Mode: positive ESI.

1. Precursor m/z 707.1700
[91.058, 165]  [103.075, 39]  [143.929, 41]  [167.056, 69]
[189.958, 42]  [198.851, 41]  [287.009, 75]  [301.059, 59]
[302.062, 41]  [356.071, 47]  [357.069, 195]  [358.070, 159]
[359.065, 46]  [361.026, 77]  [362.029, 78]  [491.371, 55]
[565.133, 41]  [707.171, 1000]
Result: No annotation. Elutes at 12.0 min.

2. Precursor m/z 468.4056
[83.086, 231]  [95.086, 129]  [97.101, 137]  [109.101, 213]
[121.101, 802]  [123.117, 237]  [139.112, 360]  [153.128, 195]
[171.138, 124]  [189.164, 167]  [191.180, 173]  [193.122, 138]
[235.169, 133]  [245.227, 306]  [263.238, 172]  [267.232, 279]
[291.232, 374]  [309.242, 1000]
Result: Main product ions: 309.242 C19H33O3+, 267.232 C17H31O2+, 245.227 C18H29+, 139.112 C9H15O+. Best ion formula, uncertain: C28H54NO4+. Elutes at 12.0 min.

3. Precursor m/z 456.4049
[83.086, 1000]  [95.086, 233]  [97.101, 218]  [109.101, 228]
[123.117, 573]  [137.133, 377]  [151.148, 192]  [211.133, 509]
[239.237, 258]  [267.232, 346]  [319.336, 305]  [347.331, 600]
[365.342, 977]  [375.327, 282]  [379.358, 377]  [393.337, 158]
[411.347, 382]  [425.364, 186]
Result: Fragment formulas: 411.347 C25H47O4+, 379.358 C25H47O2+, 365.342 C24H45O2+, 347.331 C24H43O+, 211.133 C12H19O3+, 83.086 C6H11+. Ion formula C27H54NO4+; adduct and structure open. Elutes at 11.9 min.

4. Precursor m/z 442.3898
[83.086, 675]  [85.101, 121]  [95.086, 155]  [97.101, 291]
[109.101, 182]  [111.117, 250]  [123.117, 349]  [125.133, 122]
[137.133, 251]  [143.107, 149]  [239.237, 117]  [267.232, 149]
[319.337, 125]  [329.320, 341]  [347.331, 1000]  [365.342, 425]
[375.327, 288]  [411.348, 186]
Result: Fragments: 347.331 C24H43O+, 83.086 C6H11+. Ion formula C26H52NO4+; adduct and structure open. Elutes at 12.0 min.

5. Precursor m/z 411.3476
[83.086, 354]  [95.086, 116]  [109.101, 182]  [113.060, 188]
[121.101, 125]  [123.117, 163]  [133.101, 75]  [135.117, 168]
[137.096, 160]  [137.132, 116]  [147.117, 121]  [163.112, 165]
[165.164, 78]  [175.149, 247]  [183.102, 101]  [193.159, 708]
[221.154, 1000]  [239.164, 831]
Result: Peaks explained: 239.164 C14H23O3+, 221.154 C14H21O2+, 193.159 C13H21O+, 83.086 C6H11+. Ion formula C25H47O4+; adduct and structure open. Elutes at 11.9 min.

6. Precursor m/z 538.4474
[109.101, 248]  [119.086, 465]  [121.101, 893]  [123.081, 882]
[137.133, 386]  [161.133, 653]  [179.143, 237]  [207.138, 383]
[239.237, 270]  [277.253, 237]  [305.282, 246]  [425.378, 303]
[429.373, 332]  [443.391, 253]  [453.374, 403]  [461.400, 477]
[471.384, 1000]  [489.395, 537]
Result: Fragments: 489.395 C31H53O4+, 471.384 C31H51O3+, 161.133 C12H17+, 123.081 C8H11O+. Ion C32H60NO5+, likely [M+NH4]+ of C32H56O5; structure open. Elutes at 11.9 min.

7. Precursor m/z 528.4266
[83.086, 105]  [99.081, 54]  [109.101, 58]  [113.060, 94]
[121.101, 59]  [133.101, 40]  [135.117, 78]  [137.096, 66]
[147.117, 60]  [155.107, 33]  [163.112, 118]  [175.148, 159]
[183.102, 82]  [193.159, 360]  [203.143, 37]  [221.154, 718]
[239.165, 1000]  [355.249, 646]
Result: Ion formula C30H58NO6+; adduct and structure open. Elutes at 11.9 min.

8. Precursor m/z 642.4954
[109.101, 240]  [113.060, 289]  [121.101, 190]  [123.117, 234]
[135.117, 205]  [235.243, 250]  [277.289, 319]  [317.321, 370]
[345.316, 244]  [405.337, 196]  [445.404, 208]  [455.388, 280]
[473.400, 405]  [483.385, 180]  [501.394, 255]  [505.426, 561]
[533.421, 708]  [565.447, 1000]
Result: Ion C36H68NO8+, likely [M+NH4]+ of C36H64O8; structure open. Elutes at 12.2 min.

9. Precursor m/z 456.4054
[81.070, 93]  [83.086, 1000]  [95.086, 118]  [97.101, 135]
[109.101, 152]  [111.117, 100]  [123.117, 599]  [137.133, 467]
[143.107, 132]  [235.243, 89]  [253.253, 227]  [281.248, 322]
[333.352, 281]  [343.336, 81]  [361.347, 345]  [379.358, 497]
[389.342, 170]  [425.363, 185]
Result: Ion formula C27H54NO4+; adduct and structure open. Elutes at 12.1 min.

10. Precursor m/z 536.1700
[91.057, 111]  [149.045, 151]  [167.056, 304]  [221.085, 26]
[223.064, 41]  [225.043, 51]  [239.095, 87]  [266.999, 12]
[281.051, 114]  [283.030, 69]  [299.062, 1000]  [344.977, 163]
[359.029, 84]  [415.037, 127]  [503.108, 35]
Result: Not annotated. Elutes at 12.1 min.

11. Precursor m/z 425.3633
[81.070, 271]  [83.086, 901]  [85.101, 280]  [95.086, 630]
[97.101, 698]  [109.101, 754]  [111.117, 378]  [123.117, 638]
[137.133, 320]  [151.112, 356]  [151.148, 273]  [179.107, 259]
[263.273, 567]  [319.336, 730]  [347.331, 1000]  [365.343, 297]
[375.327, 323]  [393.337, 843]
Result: Ion formula C26H49O4+; adduct and structure open. Elutes at 12.1 min.

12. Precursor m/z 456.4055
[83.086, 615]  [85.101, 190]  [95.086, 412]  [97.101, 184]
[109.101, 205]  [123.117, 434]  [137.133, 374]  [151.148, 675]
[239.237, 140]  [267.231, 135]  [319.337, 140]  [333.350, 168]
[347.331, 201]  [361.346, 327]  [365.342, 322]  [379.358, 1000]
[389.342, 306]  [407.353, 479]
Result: Fragments: 407.353 C26H47O3+, 379.358 C25H47O2+, 151.148 C11H19+, 83.086 C6H11+. Ion formula C27H54NO4+; adduct and structure open. Elutes at 12.0 min.

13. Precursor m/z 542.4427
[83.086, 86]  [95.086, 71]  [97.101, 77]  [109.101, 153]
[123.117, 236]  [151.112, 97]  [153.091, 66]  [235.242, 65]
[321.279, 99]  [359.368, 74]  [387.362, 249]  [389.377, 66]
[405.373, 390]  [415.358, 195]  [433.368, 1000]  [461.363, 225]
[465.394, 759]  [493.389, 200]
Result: Fragments: 465.394 C29H53O4+, 433.368 C28H49O3+, 405.373 C27H49O2+. Ion C31H60NO6+, likely [M+NH4]+ of C31H56O6; structure open. Class: Fatty Acyls. Elutes at 12.3 min.

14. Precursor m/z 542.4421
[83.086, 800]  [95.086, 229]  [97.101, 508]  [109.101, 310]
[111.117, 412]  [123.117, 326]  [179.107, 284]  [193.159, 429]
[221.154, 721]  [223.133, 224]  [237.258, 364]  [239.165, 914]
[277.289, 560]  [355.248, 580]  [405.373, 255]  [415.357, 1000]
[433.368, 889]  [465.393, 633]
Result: Ion C31H60NO6+, likely [M+NH4]+ of C31H56O6; structure open. Elutes at 12.1 min.

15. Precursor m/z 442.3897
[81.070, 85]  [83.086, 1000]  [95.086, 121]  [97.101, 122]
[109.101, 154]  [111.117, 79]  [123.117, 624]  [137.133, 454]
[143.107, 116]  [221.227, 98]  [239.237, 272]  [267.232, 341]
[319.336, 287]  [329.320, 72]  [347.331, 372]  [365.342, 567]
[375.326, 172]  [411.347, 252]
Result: Peaks explained: 365.342 C24H45O2+, 347.331 C24H43O+, 319.336 C23H43+, 267.232 C17H31O2+, 137.133 C10H17+, 83.086 C6H11+. Ion formula C26H52NO4+; adduct and structure open. Elutes at 11.9 min.

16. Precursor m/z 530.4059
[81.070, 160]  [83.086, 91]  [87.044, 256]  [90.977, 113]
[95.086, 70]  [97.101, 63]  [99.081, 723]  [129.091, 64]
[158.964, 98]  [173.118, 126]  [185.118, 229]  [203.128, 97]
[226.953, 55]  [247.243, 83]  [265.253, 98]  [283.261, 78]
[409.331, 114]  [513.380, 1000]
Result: Ion C29H56NO7+, likely [M+NH4]+ of C29H52O7; structure open. Elutes at 12.0 min.

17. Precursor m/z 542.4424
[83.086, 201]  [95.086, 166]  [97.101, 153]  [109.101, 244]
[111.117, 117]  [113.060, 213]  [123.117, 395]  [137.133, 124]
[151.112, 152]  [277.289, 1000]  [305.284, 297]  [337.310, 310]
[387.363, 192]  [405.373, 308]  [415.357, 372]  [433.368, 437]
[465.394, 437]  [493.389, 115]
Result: Ion C31H60NO6+, likely [M+NH4]+ of C31H56O6; structure open. Class: Fatty Acyls. Elutes at 12.0 min.

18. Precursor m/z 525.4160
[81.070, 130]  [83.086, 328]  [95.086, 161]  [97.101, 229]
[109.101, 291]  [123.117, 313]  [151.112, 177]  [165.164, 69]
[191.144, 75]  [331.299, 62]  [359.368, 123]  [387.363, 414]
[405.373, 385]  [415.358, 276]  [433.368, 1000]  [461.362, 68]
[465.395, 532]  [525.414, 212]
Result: Main product ions: 465.395 C29H53O4+, 433.368 C28H49O3+, 387.363 C27H47O+. Ion C31H57O6+, likely [M+H]+ of C31H56O6; structure open. Class: Fatty Acyls. Elutes at 12.3 min.

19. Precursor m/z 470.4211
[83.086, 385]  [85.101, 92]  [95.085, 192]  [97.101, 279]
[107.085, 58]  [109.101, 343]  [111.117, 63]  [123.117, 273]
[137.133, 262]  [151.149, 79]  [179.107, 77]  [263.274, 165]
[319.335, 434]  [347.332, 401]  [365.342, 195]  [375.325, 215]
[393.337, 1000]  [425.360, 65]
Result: Fragment formulas: 393.337 C25H45O3+, 319.335 C23H43+. Ion formula C28H56NO4+; adduct and structure open. Elutes at 12.1 min.

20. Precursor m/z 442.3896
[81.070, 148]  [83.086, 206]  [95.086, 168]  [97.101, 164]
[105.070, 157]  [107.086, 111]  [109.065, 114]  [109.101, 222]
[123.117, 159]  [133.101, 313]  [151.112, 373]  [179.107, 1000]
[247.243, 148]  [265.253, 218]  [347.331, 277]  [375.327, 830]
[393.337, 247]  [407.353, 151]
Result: Ion formula C26H52NO4+; adduct and structure open. Elutes at 12.1 min.

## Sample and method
Source given for the study: environmental samples
Acquired on: Q Exactive
Setting: coral reef, Moorea
Material: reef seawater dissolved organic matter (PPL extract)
Extract: solid-phase extraction (PPL)
Study: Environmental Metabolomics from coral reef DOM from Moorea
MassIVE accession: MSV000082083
